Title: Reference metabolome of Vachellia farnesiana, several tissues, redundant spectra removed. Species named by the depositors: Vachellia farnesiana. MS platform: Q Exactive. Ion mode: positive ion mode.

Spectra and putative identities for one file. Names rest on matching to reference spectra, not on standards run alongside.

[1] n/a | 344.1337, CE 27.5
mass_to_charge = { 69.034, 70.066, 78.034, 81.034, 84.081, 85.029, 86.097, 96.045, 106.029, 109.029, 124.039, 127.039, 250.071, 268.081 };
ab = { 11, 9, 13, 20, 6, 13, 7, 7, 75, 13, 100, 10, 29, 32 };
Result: Ion C15H22NO8+, likely [M+H]+ of C15H21NO8; structure open. Confidence 0.97.
Peaks:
  m/z 268.081 C12H14NO6+ (loss of C3H8O2)
  m/z 250.071 C12H12NO5+ (loss of C3H10O3)
  m/z 127.039 C6H7O3+
  m/z 124.039 C6H6NO2+
  m/z 109.029 C6H5O2+
  m/z 106.029 C6H4NO+
  m/z 96.045 C5H6NO+
  m/z 86.097 C5H12N+
  m/z 85.029 C4H5O2+
  m/z 84.081 C5H10N+
  m/z 81.034 C5H5O+
  m/z 78.034 C5H4N+
  m/z 70.066 C4H8N+
  m/z 69.034 C4H5O+

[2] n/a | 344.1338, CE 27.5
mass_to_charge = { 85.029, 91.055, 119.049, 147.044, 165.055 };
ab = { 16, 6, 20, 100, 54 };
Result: Ion C15H22NO8+, likely [M+NH4]+ of C15H18O8; structure open. Likely class: Organooxygen compounds. Confidence 0.99.
Peaks:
  m/z 165.055 C9H9O3+
  m/z 147.044 C9H7O2+
  m/z 119.049 C8H7O+
  m/z 91.055 C7H7+
  m/z 85.029 C4H5O2+
Ranked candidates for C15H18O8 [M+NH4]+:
  O=C(O)C=Cc1ccc(OC2OC(CO)C(O)C(O)C2O)cc1 0.30
  Coumaroyl Hexoside, O=C(C=Cc1ccc(O)cc1)OC1OC(CO)C(O)C(O)C1O 0.08
  O=C(O)C=Cc1ccccc1OC1OC(CO)C(O)C(O)C1O 0.05
  other 0.57

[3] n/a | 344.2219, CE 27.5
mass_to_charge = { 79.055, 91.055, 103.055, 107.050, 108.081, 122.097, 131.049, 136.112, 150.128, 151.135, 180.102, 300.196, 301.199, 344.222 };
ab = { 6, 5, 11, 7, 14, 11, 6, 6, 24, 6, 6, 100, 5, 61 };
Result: Composition C21H30NO3+; not identified further. Confidence 0.97.
Peaks:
  m/z 344.222 C21H30NO3+ (precursor)
  m/z 300.196 C19H26NO2+ (loss of C2H4O)
  m/z 180.102 C10H14NO2+
  m/z 150.128 C10H16N+
  m/z 136.112 C9H14N+
  m/z 131.049 C9H7O+
  m/z 122.097 C8H12N+
  m/z 108.081 C7H10N+
  m/z 107.050 C7H7O+
  m/z 103.055 C8H7+
  m/z 91.055 C7H7+
  m/z 79.055 C6H7+

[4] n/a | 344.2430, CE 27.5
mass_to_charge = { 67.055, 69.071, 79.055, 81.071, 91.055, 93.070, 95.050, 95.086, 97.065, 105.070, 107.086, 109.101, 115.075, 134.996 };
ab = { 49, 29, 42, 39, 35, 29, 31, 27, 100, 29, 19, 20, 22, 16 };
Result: Ion C18H34NO5+, likely [M+NH4]+ of C18H30O5; structure open. Confidence 0.94.
Peaks:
  m/z 115.075 C6H11O2+
  m/z 109.101 C8H13+
  m/z 107.086 C8H11+
  m/z 105.070 C8H9+
  m/z 97.065 C6H9O+
  m/z 95.086 C7H11+
  m/z 95.050 C6H7O+
  m/z 93.070 C7H9+
  m/z 91.055 C7H7+
  m/z 81.071 C6H9+
  m/z 79.055 C6H7+
  m/z 69.071 C5H9+
  m/z 67.055 C5H7+

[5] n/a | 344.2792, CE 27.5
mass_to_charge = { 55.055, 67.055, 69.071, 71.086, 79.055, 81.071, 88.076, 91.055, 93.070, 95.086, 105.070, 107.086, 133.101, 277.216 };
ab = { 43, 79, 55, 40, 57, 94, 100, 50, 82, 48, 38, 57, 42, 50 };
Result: Composition C19H38NO4+; not identified further. Likely class: Fatty Acyls. Confidence 1.00.
Peaks:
  m/z 277.216 C18H29O2+ (loss of CH9NO2)
  m/z 133.101 C10H13+
  m/z 107.086 C8H11+
  m/z 105.070 C8H9+
  m/z 95.086 C7H11+
  m/z 93.070 C7H9+
  m/z 91.055 C7H7+
  m/z 81.071 C6H9+
  m/z 79.055 C6H7+
  m/z 71.086 C5H11+
  m/z 69.071 C5H9+
  m/z 67.055 C5H7+
  m/z 55.055 C4H7+

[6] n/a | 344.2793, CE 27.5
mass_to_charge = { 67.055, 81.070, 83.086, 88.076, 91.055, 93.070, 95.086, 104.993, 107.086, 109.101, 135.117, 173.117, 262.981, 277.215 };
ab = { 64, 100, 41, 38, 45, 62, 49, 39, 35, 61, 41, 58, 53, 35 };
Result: Composition C19H38NO4+; not identified further. Likely class: Fatty Acyls. Confidence 1.00.
Peaks:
  m/z 173.117 C9H17O3+
  m/z 135.117 C10H15+
  m/z 109.101 C8H13+
  m/z 107.086 C8H11+
  m/z 95.086 C7H11+
  m/z 93.070 C7H9+
  m/z 91.055 C7H7+
  m/z 83.086 C6H11+
  m/z 81.070 C6H9+
  m/z 67.055 C5H7+

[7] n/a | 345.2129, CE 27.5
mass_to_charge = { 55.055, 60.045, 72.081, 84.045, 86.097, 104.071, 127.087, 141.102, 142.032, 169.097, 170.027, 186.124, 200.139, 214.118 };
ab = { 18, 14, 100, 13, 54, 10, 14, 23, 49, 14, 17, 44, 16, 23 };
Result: Ion C15H29N4O5+, likely [M+H]+ of C15H28N4O5; structure open. Confidence 0.94.
Peaks:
  m/z 214.118 C9H16N3O3+
  m/z 200.139 C9H18N3O2+
  m/z 186.124 C8H16N3O2+
  m/z 169.097 C8H13N2O2+
  m/z 141.102 C7H13N2O+
  m/z 127.087 C6H11N2O+
  m/z 104.071 C4H10NO2+
  m/z 86.097 C5H12N+
  m/z 84.045 C4H6NO+
  m/z 72.081 C4H10N+
  m/z 60.045 C2H6NO+
  m/z 55.055 C4H7+
Ranked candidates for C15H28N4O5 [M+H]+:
  Asn-Val-Ile, CCC(C)C(NC(=O)C(NC(=O)C(N)CC(N)=O)C(C)C)C(=O)O 0.11
  Asn-Val-Leu, CC(C)CC(NC(=O)C(NC(=O)C(N)CC(N)=O)C(C)C)C(=O)O 0.05
  other 0.84

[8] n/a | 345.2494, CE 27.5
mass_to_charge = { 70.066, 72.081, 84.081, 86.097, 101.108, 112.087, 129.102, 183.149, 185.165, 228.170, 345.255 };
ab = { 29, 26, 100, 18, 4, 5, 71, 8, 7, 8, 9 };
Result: Ion C16H33N4O4+, likely [M+H]+ of C16H32N4O4; structure open. Confidence 0.99.
Peaks:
  m/z 228.170 C11H22N3O2+
  m/z 185.165 C10H21N2O+
  m/z 183.149 C10H19N2O+
  m/z 129.102 C6H13N2O+
  m/z 112.087 C5H10N3+
  m/z 101.108 C5H13N2+
  m/z 86.097 C5H12N+
  m/z 84.081 C5H10N+
  m/z 72.081 C4H10N+
  m/z 70.066 C4H8N+
Ranked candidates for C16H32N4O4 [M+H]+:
  Lys-Val-Val, CC(C)C(NC(=O)C(NC(=O)C(N)CCCCN)C(C)C)C(=O)O 0.44
  other 0.56

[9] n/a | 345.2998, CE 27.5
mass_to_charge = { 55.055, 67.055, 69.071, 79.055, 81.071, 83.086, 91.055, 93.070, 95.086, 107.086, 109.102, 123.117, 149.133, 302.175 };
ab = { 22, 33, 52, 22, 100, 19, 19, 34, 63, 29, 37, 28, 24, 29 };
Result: Composition C20H41O4+; not identified further. Confidence 0.99.
Peaks:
  m/z 149.133 C11H17+
  m/z 123.117 C9H15+
  m/z 109.102 C8H13+
  m/z 107.086 C8H11+
  m/z 95.086 C7H11+
  m/z 93.070 C7H9+
  m/z 91.055 C7H7+
  m/z 83.086 C6H11+
  m/z 81.071 C6H9+
  m/z 79.055 C6H7+
  m/z 69.071 C5H9+
  m/z 67.055 C5H7+
  m/z 55.055 C4H7+

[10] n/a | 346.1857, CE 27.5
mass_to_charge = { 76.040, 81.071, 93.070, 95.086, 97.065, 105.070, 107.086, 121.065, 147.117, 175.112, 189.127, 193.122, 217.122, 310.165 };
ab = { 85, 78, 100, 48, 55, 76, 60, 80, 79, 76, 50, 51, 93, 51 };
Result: Ion C16H28NO7+, likely [M+H]+ of C16H27NO7; structure open. Confidence 0.95.
Peaks:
  m/z 310.165 C16H24NO5+ (loss of 2 H2O)
  m/z 217.122 C14H17O2+
  m/z 193.122 C12H17O2+
  m/z 189.127 C13H17O+
  m/z 175.112 C12H15O+
  m/z 147.117 C11H15+
  m/z 121.065 C8H9O+
  m/z 107.086 C8H11+
  m/z 105.070 C8H9+
  m/z 97.065 C6H9O+
  m/z 95.086 C7H11+
  m/z 93.070 C7H9+
  m/z 81.071 C6H9+
  m/z 76.040 C2H6NO2+
Ranked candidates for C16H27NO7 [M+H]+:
  CC(CC=CCC(C)C(O)CC(=O)NCC(=O)O)C(O)CC(=O)O (in silico) 0.12
  other 0.88

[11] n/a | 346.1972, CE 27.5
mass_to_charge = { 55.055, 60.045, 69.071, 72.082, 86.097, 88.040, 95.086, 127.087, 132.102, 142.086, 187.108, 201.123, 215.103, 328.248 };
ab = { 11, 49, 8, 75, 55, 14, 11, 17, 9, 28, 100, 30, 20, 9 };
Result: Ion C15H28N3O6+, likely [M+H]+ of C15H27N3O6; structure open. Likely class: Polypeptides. Confidence 0.94.
Peaks:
  m/z 215.103 C9H15N2O4+
  m/z 201.123 C9H17N2O3+
  m/z 187.108 C8H15N2O3+
  m/z 142.086 C7H12NO2+
  m/z 132.102 C6H14NO2+
  m/z 127.087 C6H11N2O+
  m/z 95.086 C7H11+
  m/z 88.040 C3H6NO2+
  m/z 86.097 C5H12N+
  m/z 72.082 C4H10N+
  m/z 69.071 C5H9+
  m/z 60.045 C2H6NO+
  m/z 55.055 C4H7+
Ranked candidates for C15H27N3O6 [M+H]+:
  Asp-Val-Leu, CC(C)CC(NC(=O)C(NC(=O)C(N)CC(=O)O)C(C)C)C(=O)O 0.29
  Asp-Val-Ile, CCC(C)C(NC(=O)C(NC(=O)C(N)CC(=O)O)C(C)C)C(=O)O 0.12
  other 0.59

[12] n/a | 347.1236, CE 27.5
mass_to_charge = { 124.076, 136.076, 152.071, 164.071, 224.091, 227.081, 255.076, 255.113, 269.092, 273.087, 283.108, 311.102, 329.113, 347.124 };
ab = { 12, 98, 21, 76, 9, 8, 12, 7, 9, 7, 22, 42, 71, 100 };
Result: Level 4: C17H18N2O6 | [M+H]+.
Peaks:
  m/z 347.124 C17H19N2O6+ (precursor)
  m/z 329.113 C17H17N2O5+ (loss of H2O)
  m/z 311.102 C17H15N2O4+ (loss of 2 H2O)
  m/z 283.108 C16H15N2O3+ (loss of CH2O2 + H2O)
  m/z 273.087 C14H13N2O4+ (loss of C3H6O2)
  m/z 269.092 C15H13N2O3+ (loss of C2H6O3)
  m/z 255.113 C15H15N2O2+ (loss of C2H4O4)
  m/z 255.076 C14H11N2O3+ (loss of C3H8O3)
  m/z 227.081 C13H11N2O2+
  m/z 224.091 C11H14NO4+
  m/z 164.071 C9H10NO2+
  m/z 152.071 C8H10NO2+
  m/z 136.076 C8H10NO+
  m/z 124.076 C7H10NO+

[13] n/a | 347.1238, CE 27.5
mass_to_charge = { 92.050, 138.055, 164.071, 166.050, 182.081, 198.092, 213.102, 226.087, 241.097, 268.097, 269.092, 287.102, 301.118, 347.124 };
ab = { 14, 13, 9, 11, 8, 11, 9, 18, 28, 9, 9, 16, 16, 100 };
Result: Ion C17H19N2O6+, likely [M+H]+ of C17H18N2O6; structure open. Confidence 0.79.
Peaks:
  m/z 347.124 C17H19N2O6+ (precursor)
  m/z 301.118 C16H17N2O4+ (loss of CH2O2)
  m/z 287.102 C15H15N2O4+ (loss of C2H4O2)
  m/z 269.092 C15H13N2O3+ (loss of C2H6O3)
  m/z 268.097 C16H14NO3+ (loss of CH5NO3)
  m/z 241.097 C14H13N2O2+
  m/z 226.087 C14H12NO2+
  m/z 213.102 C13H13N2O+
  m/z 198.092 C13H12NO+
  m/z 182.081 C9H12NO3+
  m/z 166.050 C8H8NO3+
  m/z 164.071 C9H10NO2+
  m/z 138.055 C7H8NO2+
  m/z 92.050 C6H6N+

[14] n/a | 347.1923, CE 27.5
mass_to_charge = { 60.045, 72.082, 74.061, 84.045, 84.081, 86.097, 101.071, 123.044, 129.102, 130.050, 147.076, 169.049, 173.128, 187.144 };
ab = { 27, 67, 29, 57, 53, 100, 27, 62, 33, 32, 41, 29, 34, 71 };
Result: Ion C14H27N4O6+, likely [M+H]+ of C14H26N4O6; structure open. Confidence 0.95.
Peaks:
  m/z 187.144 C9H19N2O2+
  m/z 173.128 C8H17N2O2+
  m/z 169.049 C8H9O4+
  m/z 147.076 C5H11N2O3+
  m/z 130.050 C5H8NO3+
  m/z 129.102 C6H13N2O+
  m/z 123.044 C7H7O2+
  m/z 101.071 C4H9N2O+
  m/z 86.097 C5H12N+
  m/z 84.081 C5H10N+
  m/z 84.045 C4H6NO+
  m/z 74.061 C3H8NO+
  m/z 72.082 C4H10N+
  m/z 60.045 C2H6NO+

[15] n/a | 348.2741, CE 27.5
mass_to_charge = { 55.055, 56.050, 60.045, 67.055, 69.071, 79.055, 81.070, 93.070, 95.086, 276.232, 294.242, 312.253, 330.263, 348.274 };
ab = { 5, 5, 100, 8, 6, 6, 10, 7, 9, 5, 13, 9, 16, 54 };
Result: Ion C18H38NO5+, likely [M+H]+ of C18H37NO5; structure open. Confidence 0.98.
Peaks:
  m/z 348.274 C18H38NO5+ (precursor)
  m/z 330.263 C18H36NO4+ (loss of H2O)
  m/z 312.253 C18H34NO3+ (loss of 2 H2O)
  m/z 294.242 C18H32NO2+ (loss of 3 H2O)
  m/z 276.232 C18H30NO+ (loss of H8O4)
  m/z 95.086 C7H11+
  m/z 93.070 C7H9+
  m/z 81.070 C6H9+
  m/z 79.055 C6H7+
  m/z 69.071 C5H9+
  m/z 67.055 C5H7+
  m/z 60.045 C2H6NO+
  m/z 56.050 C3H6N+
  m/z 55.055 C4H7+

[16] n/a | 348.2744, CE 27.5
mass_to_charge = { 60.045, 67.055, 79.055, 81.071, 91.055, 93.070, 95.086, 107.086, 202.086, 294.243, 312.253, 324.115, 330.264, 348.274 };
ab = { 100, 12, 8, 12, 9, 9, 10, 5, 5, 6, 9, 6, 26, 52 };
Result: Ion C18H38NO5+, likely [M+H]+ of C18H37NO5; structure open. Confidence 0.98.
Peaks:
  m/z 348.274 C18H38NO5+ (precursor)
  m/z 330.264 C18H36NO4+ (loss of H2O)
  m/z 312.253 C18H34NO3+ (loss of 2 H2O)
  m/z 294.243 C18H32NO2+ (loss of 3 H2O)
  m/z 107.086 C8H11+
  m/z 95.086 C7H11+
  m/z 93.070 C7H9+
  m/z 91.055 C7H7+
  m/z 81.071 C6H9+
  m/z 79.055 C6H7+
  m/z 67.055 C5H7+
  m/z 60.045 C2H6NO+

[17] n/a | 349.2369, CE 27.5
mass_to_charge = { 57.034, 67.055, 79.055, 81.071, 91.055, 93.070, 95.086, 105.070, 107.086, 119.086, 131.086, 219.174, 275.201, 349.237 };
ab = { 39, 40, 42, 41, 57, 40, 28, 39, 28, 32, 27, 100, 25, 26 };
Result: Composition C21H33O4+; not identified further. Confidence 0.98.
Peaks:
  m/z 349.237 C21H33O4+ (precursor)
  m/z 275.201 C18H27O2+ (loss of C3H6O2)
  m/z 219.174 C15H23O+
  m/z 131.086 C10H11+
  m/z 119.086 C9H11+
  m/z 107.086 C8H11+
  m/z 105.070 C8H9+
  m/z 95.086 C7H11+
  m/z 93.070 C7H9+
  m/z 91.055 C7H7+
  m/z 81.071 C6H9+
  m/z 79.055 C6H7+
  m/z 67.055 C5H7+
  m/z 57.034 C3H5O+

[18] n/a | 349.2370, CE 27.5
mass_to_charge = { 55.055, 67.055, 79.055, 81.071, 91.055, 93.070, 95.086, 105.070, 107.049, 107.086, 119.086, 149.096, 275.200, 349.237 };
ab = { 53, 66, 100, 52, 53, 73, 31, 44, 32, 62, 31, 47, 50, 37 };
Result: Composition C21H33O4+; not identified further. Confidence 1.00.
Peaks:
  m/z 349.237 C21H33O4+ (precursor)
  m/z 275.200 C18H27O2+ (loss of C3H6O2)
  m/z 149.096 C10H13O+
  m/z 119.086 C9H11+
  m/z 107.086 C8H11+
  m/z 107.049 C7H7O+
  m/z 105.070 C8H9+
  m/z 95.086 C7H11+
  m/z 93.070 C7H9+
  m/z 91.055 C7H7+
  m/z 81.071 C6H9+
  m/z 79.055 C6H7+
  m/z 67.055 C5H7+
  m/z 55.055 C4H7+
Ranked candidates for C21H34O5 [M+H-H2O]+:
  CCC=CCC1C(=O)C=CC1CCCCCCCC(=O)OCC(O)CO 0.38
  other 0.62

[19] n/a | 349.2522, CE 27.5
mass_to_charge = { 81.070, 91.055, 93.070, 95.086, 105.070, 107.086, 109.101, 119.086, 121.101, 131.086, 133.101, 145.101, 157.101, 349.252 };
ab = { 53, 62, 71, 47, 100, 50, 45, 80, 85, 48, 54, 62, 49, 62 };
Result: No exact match. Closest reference: 21,21-O-dihydroophiobolin G, CC(C)=CC=CC(C)C1CCC2(C)CC3C(C)=CC(=O)C3C(CO)=CCC12 ([M+H-H2O]+ 351.2682), shifted by -2.0157 (-H2). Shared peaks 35, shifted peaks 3. Ion formula C25H33O+. The scaffold is a hypothesis.
Peaks:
  m/z 349.252 C25H33O+ (precursor)
  m/z 157.101 C12H13+
  m/z 145.101 C11H13+
  m/z 133.101 C10H13+
  m/z 131.086 C10H11+
  m/z 121.101 C9H13+
  m/z 119.086 C9H11+
  m/z 109.101 C8H13+
  m/z 107.086 C8H11+
  m/z 105.070 C8H9+
  m/z 95.086 C7H11+
  m/z 93.070 C7H9+
  m/z 91.055 C7H7+
  m/z 81.070 C6H9+

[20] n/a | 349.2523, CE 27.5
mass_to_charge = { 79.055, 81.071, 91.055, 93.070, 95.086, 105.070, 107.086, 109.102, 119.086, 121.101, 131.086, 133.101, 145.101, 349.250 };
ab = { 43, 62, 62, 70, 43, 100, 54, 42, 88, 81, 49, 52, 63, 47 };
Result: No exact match. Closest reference: 21,21-O-dihydroophiobolin G, CC(C)=CC=CC(C)C1CCC2(C)CC3C(C)=CC(=O)C3C(CO)=CCC12 ([M+H-H2O]+ 351.2682), shifted by -2.0157 (-H2). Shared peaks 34, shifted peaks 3. Ion formula C25H33O+. The formula is firmer than the structure.
Peaks:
  m/z 349.250 C25H33O+ (precursor)
  m/z 145.101 C11H13+
  m/z 133.101 C10H13+
  m/z 131.086 C10H11+
  m/z 121.101 C9H13+
  m/z 119.086 C9H11+
  m/z 109.102 C8H13+
  m/z 107.086 C8H11+
  m/z 105.070 C8H9+
  m/z 95.086 C7H11+
  m/z 93.070 C7H9+
  m/z 91.055 C7H7+
  m/z 81.071 C6H9+
  m/z 79.055 C6H7+

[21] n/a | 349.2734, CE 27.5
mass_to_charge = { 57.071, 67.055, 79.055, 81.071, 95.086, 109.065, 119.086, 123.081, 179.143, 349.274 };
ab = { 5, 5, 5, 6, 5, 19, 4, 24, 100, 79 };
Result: Composition C22H37O3+; not identified further. Confidence 1.00.
Peaks:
  m/z 349.274 C22H37O3+ (precursor)
  m/z 179.143 C12H19O+
  m/z 123.081 C8H11O+
  m/z 119.086 C9H11+
  m/z 109.065 C7H9O+
  m/z 95.086 C7H11+
  m/z 81.071 C6H9+
  m/z 79.055 C6H7+
  m/z 67.055 C5H7+
  m/z 57.071 C4H9+

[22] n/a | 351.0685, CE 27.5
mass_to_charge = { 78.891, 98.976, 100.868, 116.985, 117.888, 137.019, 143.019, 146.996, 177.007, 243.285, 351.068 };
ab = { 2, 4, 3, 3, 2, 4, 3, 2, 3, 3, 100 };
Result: Unknown.

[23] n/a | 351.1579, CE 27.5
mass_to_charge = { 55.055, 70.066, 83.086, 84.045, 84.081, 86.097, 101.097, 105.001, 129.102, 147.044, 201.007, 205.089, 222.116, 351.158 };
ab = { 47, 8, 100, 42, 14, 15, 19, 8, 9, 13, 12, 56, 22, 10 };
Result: Ion C14H27N2O6S+, likely [M+H]+ of C14H26N2O6S; structure open. Confidence 0.97.
Peaks:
  m/z 351.158 C14H27N2O6S+ (precursor)
  m/z 222.116 C9H20NO3S+
  m/z 205.089 C9H17O3S+
  m/z 147.044 C9H7O2+
  m/z 129.102 C6H13N2O+
  m/z 105.001 C3H5O2S+
  m/z 101.097 C6H13O+
  m/z 86.097 C5H12N+
  m/z 84.081 C5H10N+
  m/z 84.045 C4H6NO+
  m/z 83.086 C6H11+
  m/z 70.066 C4H8N+
  m/z 55.055 C4H7+

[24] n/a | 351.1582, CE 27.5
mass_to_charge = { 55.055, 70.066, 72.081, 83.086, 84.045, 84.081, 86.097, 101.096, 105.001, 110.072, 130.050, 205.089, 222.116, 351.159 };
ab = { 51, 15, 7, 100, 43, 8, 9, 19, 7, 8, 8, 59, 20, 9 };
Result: Ion C14H27N2O6S+, likely [M+H]+ of C14H26N2O6S; structure open. Confidence 0.98.
Peaks:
  m/z 351.159 C14H27N2O6S+ (precursor)
  m/z 222.116 C9H20NO3S+
  m/z 205.089 C9H17O3S+
  m/z 130.050 C5H8NO3+
  m/z 105.001 C3H5O2S+
  m/z 101.096 C6H13O+
  m/z 86.097 C5H12N+
  m/z 84.081 C5H10N+
  m/z 84.045 C4H6NO+
  m/z 83.086 C6H11+
  m/z 72.081 C4H10N+
  m/z 70.066 C4H8N+
  m/z 55.055 C4H7+

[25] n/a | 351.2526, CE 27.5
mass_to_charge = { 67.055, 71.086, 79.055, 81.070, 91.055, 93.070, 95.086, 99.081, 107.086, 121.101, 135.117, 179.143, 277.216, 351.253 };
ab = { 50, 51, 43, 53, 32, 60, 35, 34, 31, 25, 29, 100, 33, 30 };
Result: Composition C21H35O4+; not identified further. Confidence 1.00.
Peaks:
  m/z 351.253 C21H35O4+ (precursor)
  m/z 277.216 C18H29O2+ (loss of C3H6O2)
  m/z 179.143 C12H19O+
  m/z 135.117 C10H15+
  m/z 121.101 C9H13+
  m/z 107.086 C8H11+
  m/z 99.081 C6H11O+
  m/z 95.086 C7H11+
  m/z 93.070 C7H9+
  m/z 91.055 C7H7+
  m/z 81.070 C6H9+
  m/z 79.055 C6H7+
  m/z 71.086 C5H11+
  m/z 67.055 C5H7+

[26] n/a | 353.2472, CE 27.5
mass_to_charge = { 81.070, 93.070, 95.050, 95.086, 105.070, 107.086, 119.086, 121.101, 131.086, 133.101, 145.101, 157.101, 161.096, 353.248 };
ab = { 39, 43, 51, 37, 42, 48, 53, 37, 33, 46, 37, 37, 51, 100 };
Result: Composition C24H33O2+; not identified further. Confidence 1.00.
Peaks:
  m/z 353.248 C24H33O2+ (precursor)
  m/z 161.096 C11H13O+
  m/z 157.101 C12H13+
  m/z 145.101 C11H13+
  m/z 133.101 C10H13+
  m/z 131.086 C10H11+
  m/z 121.101 C9H13+
  m/z 119.086 C9H11+
  m/z 107.086 C8H11+
  m/z 105.070 C8H9+
  m/z 95.086 C7H11+
  m/z 95.050 C6H7O+
  m/z 93.070 C7H9+
  m/z 81.070 C6H9+

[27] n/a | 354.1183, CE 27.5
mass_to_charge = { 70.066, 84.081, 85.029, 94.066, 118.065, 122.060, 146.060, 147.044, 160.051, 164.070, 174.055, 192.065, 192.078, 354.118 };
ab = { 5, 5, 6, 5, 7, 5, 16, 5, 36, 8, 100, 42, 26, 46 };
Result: Composition C16H20NO8+; not identified further. Confidence 1.00.
Peaks:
  m/z 354.118 C16H20NO8+ (precursor)
  m/z 192.078 C11H12O3+•
  m/z 192.065 C10H10NO3+
  m/z 174.055 C10H8NO2+
  m/z 164.070 C9H10NO2+
  m/z 147.044 C9H7O2+
  m/z 146.060 C9H8NO+
  m/z 122.060 C7H8NO+
  m/z 118.065 C8H8N+
  m/z 94.066 C6H8N+
  m/z 85.029 C4H5O2+
  m/z 84.081 C5H10N+
  m/z 70.066 C4H8N+

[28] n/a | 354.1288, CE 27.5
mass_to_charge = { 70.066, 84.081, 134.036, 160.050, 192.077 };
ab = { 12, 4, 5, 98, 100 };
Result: Ion C15H20N3O7+, likely [M+H]+ of C15H19N3O7; structure open. Confidence 0.95.
Peaks:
  m/z 192.077 C9H10N3O2+
  m/z 160.050 C8H6N3O+
  m/z 84.081 C5H10N+
  m/z 70.066 C4H8N+
Ranked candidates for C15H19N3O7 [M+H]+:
  COC(=O)Nc1nc2ccccc2n1C1OC(CO)C(O)C(O)C1O (in silico) 0.21
  other 0.79

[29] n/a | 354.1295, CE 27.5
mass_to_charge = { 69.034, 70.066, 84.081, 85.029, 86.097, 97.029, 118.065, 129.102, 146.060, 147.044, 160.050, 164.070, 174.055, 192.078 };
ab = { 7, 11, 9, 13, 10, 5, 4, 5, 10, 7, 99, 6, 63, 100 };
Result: Ion C15H20N3O7+, likely [M+H]+ of C15H19N3O7; structure open. Confidence 0.93.
Peaks:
  m/z 192.078 C11H12O3+•
  m/z 174.055 C10H8NO2+
  m/z 164.070 C9H10NO2+
  m/z 160.050 C8H6N3O+
  m/z 147.044 C9H7O2+
  m/z 146.060 C9H8NO+
  m/z 129.102 C6H13N2O+
  m/z 118.065 C8H8N+
  m/z 97.029 C5H5O2+
  m/z 86.097 C5H12N+
  m/z 85.029 C4H5O2+
  m/z 84.081 C5H10N+
  m/z 70.066 C4H8N+
  m/z 69.034 C4H5O+
Ranked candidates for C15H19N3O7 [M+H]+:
  COC(=O)Nc1nc2ccccc2n1C1OC(CO)C(O)C(O)C1O (in silico) 0.21
  other 0.79

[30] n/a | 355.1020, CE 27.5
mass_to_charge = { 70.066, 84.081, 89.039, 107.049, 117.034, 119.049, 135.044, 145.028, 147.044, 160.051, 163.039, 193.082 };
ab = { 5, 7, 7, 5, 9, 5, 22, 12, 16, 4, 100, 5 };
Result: Formula C16H18O9, ion [M+H]+. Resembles Chlorogenic Acid (O=C(C=Cc1ccc(O)c(O)c1)OC1CC(O)(C(=O)O)CC(O)C1O) but not peak for peak; possibly an isomer. The isomer Cryptochlorogenic acid (O=C(C=Cc1ccc(O)c(O)c1)OC1C(O)CC(O)(C(=O)O)CC1O) fits about as well.
Peaks:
  m/z 163.039 C9H7O3+
  m/z 145.028 C9H5O2+
  m/z 135.044 C8H7O2+
  m/z 117.034 C8H5O+
  m/z 107.049 C7H7O+
  m/z 89.039 C7H5+

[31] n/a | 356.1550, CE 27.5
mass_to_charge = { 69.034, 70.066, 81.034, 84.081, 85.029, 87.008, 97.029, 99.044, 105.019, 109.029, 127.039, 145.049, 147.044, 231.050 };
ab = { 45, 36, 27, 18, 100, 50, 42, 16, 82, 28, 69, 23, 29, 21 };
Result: Composition C13H26NO10+; not identified further. Confidence 1.00.
Peaks:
  m/z 147.044 C9H7O2+
  m/z 145.049 C6H9O4+
  m/z 127.039 C6H7O3+
  m/z 109.029 C6H5O2+
  m/z 105.019 C3H5O4+
  m/z 99.044 C5H7O2+
  m/z 97.029 C5H5O2+
  m/z 87.008 C3H3O3+
  m/z 85.029 C4H5O2+
  m/z 81.034 C5H5O+
  m/z 69.034 C4H5O+

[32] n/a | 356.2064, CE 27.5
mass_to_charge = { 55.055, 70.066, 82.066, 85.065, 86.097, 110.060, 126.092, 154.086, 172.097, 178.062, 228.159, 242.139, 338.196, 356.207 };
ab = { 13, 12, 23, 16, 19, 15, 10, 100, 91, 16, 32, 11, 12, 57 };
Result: Ion C18H30NO6+, likely [M+H]+ of C18H29NO6; structure open. Confidence 0.80.
Peaks:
  m/z 356.207 C18H30NO6+ (precursor)
  m/z 338.196 C18H28NO5+ (loss of H2O)
  m/z 242.139 C12H20NO4+
  m/z 228.159 C12H22NO3+
  m/z 178.062 C10H10O3+•
  m/z 172.097 C8H14NO3+
  m/z 154.086 C8H12NO2+
  m/z 126.092 C7H12NO+
  m/z 110.060 C6H8NO+
  m/z 86.097 C5H12N+
  m/z 85.065 C5H9O+
  m/z 82.066 C5H8N+
  m/z 70.066 C4H8N+
  m/z 55.055 C4H7+

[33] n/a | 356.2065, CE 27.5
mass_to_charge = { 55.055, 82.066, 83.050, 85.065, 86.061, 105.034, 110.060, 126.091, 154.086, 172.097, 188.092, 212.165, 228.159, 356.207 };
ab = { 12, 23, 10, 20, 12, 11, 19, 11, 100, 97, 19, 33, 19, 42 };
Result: Ion C18H30NO6+, likely [M+H]+ of C18H29NO6; structure open. Confidence 0.81.
Peaks:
  m/z 356.207 C18H30NO6+ (precursor)
  m/z 228.159 C12H22NO3+
  m/z 212.165 C12H22NO2+
  m/z 188.092 C8H14NO4+
  m/z 172.097 C8H14NO3+
  m/z 154.086 C8H12NO2+
  m/z 126.091 C7H12NO+
  m/z 110.060 C6H8NO+
  m/z 105.034 C7H5O+
  m/z 86.061 C4H8NO+
  m/z 85.065 C5H9O+
  m/z 83.050 C5H7O+
  m/z 82.066 C5H8N+
  m/z 55.055 C4H7+
